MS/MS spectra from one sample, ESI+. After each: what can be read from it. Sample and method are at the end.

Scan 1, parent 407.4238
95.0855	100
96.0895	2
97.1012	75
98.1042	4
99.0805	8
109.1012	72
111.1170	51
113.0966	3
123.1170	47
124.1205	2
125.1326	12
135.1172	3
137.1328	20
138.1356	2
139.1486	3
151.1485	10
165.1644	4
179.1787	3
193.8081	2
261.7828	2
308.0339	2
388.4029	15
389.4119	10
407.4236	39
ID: Ion C28H55O+, likely [M+H]+ of C28H54O; structure open. Retention time: 3830 s.
Assigned peaks: 95.0855 C7H11+; 97.1012 C7H13+; 99.0805 C6H11O+; 109.1012 C8H13+; 111.1170 C8H15+; 123.1170 C9H15+; 125.1326 C9H17+; 137.1328 C10H17+; 151.1485 C11H19+; 165.1644 C12H21+; 407.4236 C28H55O+ precursor

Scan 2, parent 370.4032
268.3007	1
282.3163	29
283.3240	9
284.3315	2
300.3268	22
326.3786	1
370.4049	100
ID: Ion formula C24H52NO+; adduct and structure open. Retention time: 3833 s.
Assigned peaks: 282.3163 C19H40N+; 284.3315 C19H42N+; 300.3268 C19H42NO+; 370.4049 C24H52NO+ precursor

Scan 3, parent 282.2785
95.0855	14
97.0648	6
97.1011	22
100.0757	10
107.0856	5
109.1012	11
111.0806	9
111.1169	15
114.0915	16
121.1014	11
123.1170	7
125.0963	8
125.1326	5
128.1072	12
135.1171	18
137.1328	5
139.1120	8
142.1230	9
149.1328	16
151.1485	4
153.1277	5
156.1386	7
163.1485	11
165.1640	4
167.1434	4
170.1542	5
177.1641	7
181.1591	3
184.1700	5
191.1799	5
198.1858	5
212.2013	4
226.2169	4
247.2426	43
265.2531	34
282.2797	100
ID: FA 18:1 amide, C18H35NO, [M+H]+ (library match). Retention time: 3849 s.
Assigned peaks: 95.0855 C7H11+; 97.0648 C6H9O+; 97.1011 C7H13+; 100.0757 C5H10NO+; 107.0856 C8H11+; 109.1012 C8H13+; 111.0806 C7H11O+; 111.1169 C8H15+; 114.0915 C6H12NO+; 121.1014 C9H13+; 123.1170 C9H15+; 125.0963 C8H13O+; 125.1326 C9H17+; 128.1072 C7H14NO+; 135.1171 C10H15+; 137.1328 C10H17+; 139.1120 C9H15O+; 142.1230 C8H16NO+; 149.1328 C11H17+; 151.1485 C11H19+; 153.1277 C10H17O+; 156.1386 C9H18NO+; 165.1640 C12H21+; 167.1434 C11H19O+; 170.1542 C10H20NO+; 181.1591 C12H21O+; 184.1700 C11H22NO+; 198.1858 C12H24NO+; 212.2013 C13H26NO+; 226.2169 C14H28NO+; 247.2426 C18H31+; 265.2531 C18H33O+; 282.2797 C18H36NO+ precursor

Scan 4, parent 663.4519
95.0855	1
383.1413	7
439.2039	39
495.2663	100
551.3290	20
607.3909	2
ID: Level 2: Tris(2,4-di-tert-butylphenyl)phosphate | C42H63O4P | [M+H]+ | CC(C)(C)c1ccc(OP(=O)(Oc2ccc(C(C)(C)C)cc2C(C)(C)C)Oc2ccc(C(C)(C)C)cc2C(C)(C)C)c(C(C)(C)C)c1. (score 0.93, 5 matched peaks). Retention time: 3860 s.
Assigned peaks: 383.1413 C22H24O4P+; 439.2039 C26H32O4P+; 495.2663 C30H40O4P+; 551.3290 C34H48O4P+; 607.3909 C38H56O4P+

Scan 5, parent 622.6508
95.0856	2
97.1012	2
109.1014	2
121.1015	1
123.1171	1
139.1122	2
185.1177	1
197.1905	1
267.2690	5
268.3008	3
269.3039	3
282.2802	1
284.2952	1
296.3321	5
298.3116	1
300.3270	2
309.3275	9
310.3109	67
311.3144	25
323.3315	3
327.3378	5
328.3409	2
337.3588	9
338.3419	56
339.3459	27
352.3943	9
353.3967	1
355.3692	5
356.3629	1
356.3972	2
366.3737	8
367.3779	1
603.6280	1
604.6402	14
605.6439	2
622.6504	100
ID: No annotation. Retention time: 3884 s.

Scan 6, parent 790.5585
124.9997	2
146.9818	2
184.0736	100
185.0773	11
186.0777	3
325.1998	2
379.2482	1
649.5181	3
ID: Ion C42H81NO10P+, likely [M+H]+ of C42H80NO10P; structure open. Retention time: 3886 s.
Assigned peaks: 184.0736 C5H15NO4P+

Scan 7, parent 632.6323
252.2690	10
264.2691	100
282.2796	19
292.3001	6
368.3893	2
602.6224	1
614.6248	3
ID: Lipid: Cer 18:1;O2/24:0 (C42H83NO3, [M+H-H2O]+). Double-bond positions are not determined. Retention time: 3930 s.
Assigned peaks: 252.2690 C17H34N+; 264.2691 C18H34N+; 282.2796 C18H36NO+; 292.3001 C20H38N+

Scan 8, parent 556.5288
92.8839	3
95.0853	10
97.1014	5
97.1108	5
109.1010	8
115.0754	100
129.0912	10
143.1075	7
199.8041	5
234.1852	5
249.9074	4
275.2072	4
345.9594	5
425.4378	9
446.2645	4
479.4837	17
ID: Best ion formula, uncertain: C34H70NO4+. Retention time: 3935 s.
Assigned peaks: 95.0853 C7H11+; 97.1014 C7H13+; 109.1010 C8H13+; 115.0754 C6H11O2+; 129.0912 C7H13O2+; 143.1075 C8H15O2+; 234.1852 C15H24NO+; 425.4378 C28H57O2+; 479.4837 C32H63O2+

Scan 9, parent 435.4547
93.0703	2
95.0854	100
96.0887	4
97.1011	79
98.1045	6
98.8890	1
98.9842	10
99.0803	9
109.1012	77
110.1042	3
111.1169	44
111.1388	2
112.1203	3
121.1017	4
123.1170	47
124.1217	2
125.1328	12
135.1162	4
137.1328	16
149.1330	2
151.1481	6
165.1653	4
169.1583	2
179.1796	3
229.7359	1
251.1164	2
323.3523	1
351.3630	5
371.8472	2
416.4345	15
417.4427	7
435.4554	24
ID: Ion C30H59O+, likely [M+H]+ of C30H58O; structure open. Retention time: 3950 s.
Possible structures for C30H58O [M+H]+ (probability): 0.07 CCCCCCCCCCCCCCCCCCCCCCCC=CCCCC(C)=O (in silico); 0.05 cyclotriacontanone, O=C1CCCCCCCCCCCCCCCCCCCCCCCCCCCCC1; 0.04 triacont-7-en-11-one, CCCCCCC=CCCC(=O)CCCCCCCCCCCCCCCCCCC; 0.84 none of these
Assigned peaks: 95.0854 C7H11+; 97.1011 C7H13+; 99.0803 C6H11O+; 109.1012 C8H13+; 111.1169 C8H15+; 123.1170 C9H15+; 125.1328 C9H17+; 137.1328 C10H17+; 151.1481 C11H19+; 351.3630 C24H47O+; 435.4554 C30H59O+ precursor

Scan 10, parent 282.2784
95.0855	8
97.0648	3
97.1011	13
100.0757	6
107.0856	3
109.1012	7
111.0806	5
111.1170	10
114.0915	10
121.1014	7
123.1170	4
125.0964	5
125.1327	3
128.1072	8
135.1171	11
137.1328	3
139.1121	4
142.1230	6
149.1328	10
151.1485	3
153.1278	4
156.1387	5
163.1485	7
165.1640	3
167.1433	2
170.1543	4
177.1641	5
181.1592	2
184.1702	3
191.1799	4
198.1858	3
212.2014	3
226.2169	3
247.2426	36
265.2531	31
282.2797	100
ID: [M+H]+ of FA 18:1 amide, C18H35NO; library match, given at the level the spectrum supports. Retention time: 3973 s.
Assigned peaks: 95.0855 C7H11+; 97.0648 C6H9O+; 97.1011 C7H13+; 100.0757 C5H10NO+; 107.0856 C8H11+; 109.1012 C8H13+; 111.0806 C7H11O+; 111.1170 C8H15+; 114.0915 C6H12NO+; 121.1014 C9H13+; 123.1170 C9H15+; 125.0964 C8H13O+; 125.1327 C9H17+; 128.1072 C7H14NO+; 135.1171 C10H15+; 137.1328 C10H17+; 139.1121 C9H15O+; 142.1230 C8H16NO+; 149.1328 C11H17+; 151.1485 C11H19+; 153.1278 C10H17O+; 156.1387 C9H18NO+; 165.1640 C12H21+; 167.1433 C11H19O+; 170.1543 C10H20NO+; 181.1592 C12H21O+; 184.1702 C11H22NO+; 198.1858 C12H24NO+; 212.2014 C13H26NO+; 226.2169 C14H28NO+; 247.2426 C18H31+; 265.2531 C18H33O+; 282.2797 C18H36NO+ precursor

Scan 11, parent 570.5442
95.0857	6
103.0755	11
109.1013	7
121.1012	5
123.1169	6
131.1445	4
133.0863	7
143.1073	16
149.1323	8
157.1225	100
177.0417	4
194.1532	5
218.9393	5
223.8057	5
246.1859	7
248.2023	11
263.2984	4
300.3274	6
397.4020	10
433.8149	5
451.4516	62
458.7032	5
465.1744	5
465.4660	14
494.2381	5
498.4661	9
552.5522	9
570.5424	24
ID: Ion formula C35H72NO4+; adduct and structure open. Retention time: 3975 s.
Assigned peaks: 95.0857 C7H11+; 103.0755 C5H11O2+; 109.1013 C8H13+; 121.1012 C9H13+; 123.1169 C9H15+; 143.1073 C8H15O2+; 149.1323 C11H17+; 157.1225 C9H17O2+; 248.2023 C16H26NO+; 300.3274 C19H42NO+; 451.4516 C30H59O2+; 465.4660 C31H61O2+; 570.5424 C35H72NO4+ precursor

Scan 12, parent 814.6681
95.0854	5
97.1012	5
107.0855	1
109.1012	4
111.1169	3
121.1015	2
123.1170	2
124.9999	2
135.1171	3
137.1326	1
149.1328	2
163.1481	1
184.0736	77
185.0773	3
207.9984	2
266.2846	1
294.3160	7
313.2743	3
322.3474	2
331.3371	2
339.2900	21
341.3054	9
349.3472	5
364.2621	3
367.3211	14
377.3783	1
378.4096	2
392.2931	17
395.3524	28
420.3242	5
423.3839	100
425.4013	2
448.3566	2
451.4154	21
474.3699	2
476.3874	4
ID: Ion formula C47H93NO7P+; adduct and structure open. Retention time: 3995 s.
Assigned peaks: 95.0854 C7H11+; 97.1012 C7H13+; 109.1012 C8H13+; 184.0736 C5H15NO4P+; 294.3160 C20H40N+; 339.2900 C21H39O3+; 341.3054 C21H41O3+; 349.3472 C24H45O+; 367.3211 C23H43O3+; 392.2931 C20H43NO4P+; 395.3524 C25H47O3+; 420.3242 C22H47NO4P+; 423.3839 C27H51O3+; 451.4154 C29H55O3+

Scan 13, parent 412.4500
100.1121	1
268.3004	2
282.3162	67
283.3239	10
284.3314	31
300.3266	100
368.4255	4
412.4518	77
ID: Ion C27H58NO+, likely [M]+ of C27H58NO; structure open. Retention time: 4013 s.
Assigned peaks: 282.3162 C19H40N+; 284.3314 C19H42N+; 300.3266 C19H42NO+; 412.4518 C27H58NO+ precursor

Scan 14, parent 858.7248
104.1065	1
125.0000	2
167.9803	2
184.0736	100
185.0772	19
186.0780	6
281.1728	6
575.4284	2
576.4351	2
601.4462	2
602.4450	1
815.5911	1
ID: ether phosphatidylcholine; PC O-42:1; C50H100NO7P; [M+H]+. Retention time: 4035 s.
Assigned peaks: 184.0736 C5H15NO4P+

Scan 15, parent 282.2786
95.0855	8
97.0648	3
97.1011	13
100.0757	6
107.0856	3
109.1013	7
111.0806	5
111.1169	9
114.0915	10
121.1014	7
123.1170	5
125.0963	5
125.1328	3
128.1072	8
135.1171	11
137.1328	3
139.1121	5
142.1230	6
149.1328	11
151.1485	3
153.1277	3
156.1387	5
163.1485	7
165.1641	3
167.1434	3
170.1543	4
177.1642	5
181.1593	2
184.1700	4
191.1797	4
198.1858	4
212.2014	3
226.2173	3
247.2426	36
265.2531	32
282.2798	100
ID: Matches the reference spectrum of FA 18:1 amide: C18H35NO, ion [M+H]+. Retention time: 4041 s.
Assigned peaks: 95.0855 C7H11+; 97.0648 C6H9O+; 97.1011 C7H13+; 100.0757 C5H10NO+; 107.0856 C8H11+; 109.1013 C8H13+; 111.0806 C7H11O+; 111.1169 C8H15+; 114.0915 C6H12NO+; 121.1014 C9H13+; 123.1170 C9H15+; 125.0963 C8H13O+; 125.1328 C9H17+; 128.1072 C7H14NO+; 135.1171 C10H15+; 137.1328 C10H17+; 139.1121 C9H15O+; 142.1230 C8H16NO+; 149.1328 C11H17+; 151.1485 C11H19+; 153.1277 C10H17O+; 156.1387 C9H18NO+; 165.1641 C12H21+; 167.1434 C11H19O+; 170.1543 C10H20NO+; 181.1593 C12H21O+; 184.1700 C11H22NO+; 198.1858 C12H24NO+; 212.2014 C13H26NO+; 226.2173 C14H28NO+; 247.2426 C18H31+; 265.2531 C18H33O+; 282.2798 C18H36NO+ precursor

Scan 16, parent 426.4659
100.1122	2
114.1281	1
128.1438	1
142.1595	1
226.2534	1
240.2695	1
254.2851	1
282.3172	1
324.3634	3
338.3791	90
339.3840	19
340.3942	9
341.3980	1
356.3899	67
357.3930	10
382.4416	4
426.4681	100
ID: Ion formula C28H60NO+; adduct and structure open. Likely class: Organonitrogen compounds. Retention time: 4091 s.
Assigned peaks: 338.3791 C23H48N+; 340.3942 C23H50N+; 356.3899 C23H50NO+; 382.4416 C26H56N+; 426.4681 C28H60NO+ precursor

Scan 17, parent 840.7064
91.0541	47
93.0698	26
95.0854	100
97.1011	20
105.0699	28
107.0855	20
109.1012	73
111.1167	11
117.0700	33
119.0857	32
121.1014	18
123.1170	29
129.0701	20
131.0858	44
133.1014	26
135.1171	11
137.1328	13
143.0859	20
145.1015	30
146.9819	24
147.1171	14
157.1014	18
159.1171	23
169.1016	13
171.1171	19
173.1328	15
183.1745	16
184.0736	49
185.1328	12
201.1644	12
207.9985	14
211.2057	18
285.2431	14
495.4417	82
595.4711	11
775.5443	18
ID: Lipid: TG 50:6 (C53H90O6, [M+NH4]+). Only the total of carbons and double bonds is known. Retention time: 4098 s.
Assigned peaks: 91.0541 C7H7+; 93.0698 C7H9+; 95.0854 C7H11+; 97.1011 C7H13+; 105.0699 C8H9+; 107.0855 C8H11+; 109.1012 C8H13+; 111.1167 C8H15+; 117.0700 C9H9+; 119.0857 C9H11+; 121.1014 C9H13+; 123.1170 C9H15+; 129.0701 C10H9+; 131.0858 C10H11+; 133.1014 C10H13+; 135.1171 C10H15+; 137.1328 C10H17+; 143.0859 C11H11+; 145.1015 C11H13+; 147.1171 C11H15+; 157.1014 C12H13+; 159.1171 C12H15+; 169.1016 C13H13+; 171.1171 C13H15+; 173.1328 C13H17+; 183.1745 C12H23O+; 185.1328 C14H17+; 201.1644 C15H21+; 211.2057 C14H27O+; 285.2431 C17H33O3+; 495.4417 C31H59O4+; 595.4711 C39H63O4+

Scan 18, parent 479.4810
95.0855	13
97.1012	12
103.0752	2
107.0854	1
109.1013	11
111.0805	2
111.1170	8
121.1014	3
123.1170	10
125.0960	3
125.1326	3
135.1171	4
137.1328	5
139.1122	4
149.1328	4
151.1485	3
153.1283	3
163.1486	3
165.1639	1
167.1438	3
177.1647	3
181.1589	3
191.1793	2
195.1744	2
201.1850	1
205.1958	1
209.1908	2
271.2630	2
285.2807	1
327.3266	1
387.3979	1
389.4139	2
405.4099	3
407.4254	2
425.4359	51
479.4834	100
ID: Best ion formula, uncertain: C32H63O2+. Retention time: 4102 s.
Assigned peaks: 95.0855 C7H11+; 97.1012 C7H13+; 103.0752 C5H11O2+; 109.1013 C8H13+; 111.1170 C8H15+; 121.1014 C9H13+; 123.1170 C9H15+; 125.0960 C8H13O+; 125.1326 C9H17+; 135.1171 C10H15+; 137.1328 C10H17+; 139.1122 C9H15O+; 149.1328 C11H17+; 151.1485 C11H19+; 153.1283 C10H17O+; 163.1486 C12H19+; 167.1438 C11H19O+; 177.1647 C13H21+; 181.1589 C12H21O+; 191.1793 C14H23+; 405.4099 C28H53O+; 407.4254 C28H55O+; 425.4359 C28H57O2+; 479.4834 C32H63O2+ precursor

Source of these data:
Species: Homo sapiens
Instrument: LTQ Orbitrap Velos
Method: lipidomics, positive mode
Treatment: MERS-CoV delta4b mutant infection
Time: 12 hours
Material: Calu-3 2B4 cells
Project: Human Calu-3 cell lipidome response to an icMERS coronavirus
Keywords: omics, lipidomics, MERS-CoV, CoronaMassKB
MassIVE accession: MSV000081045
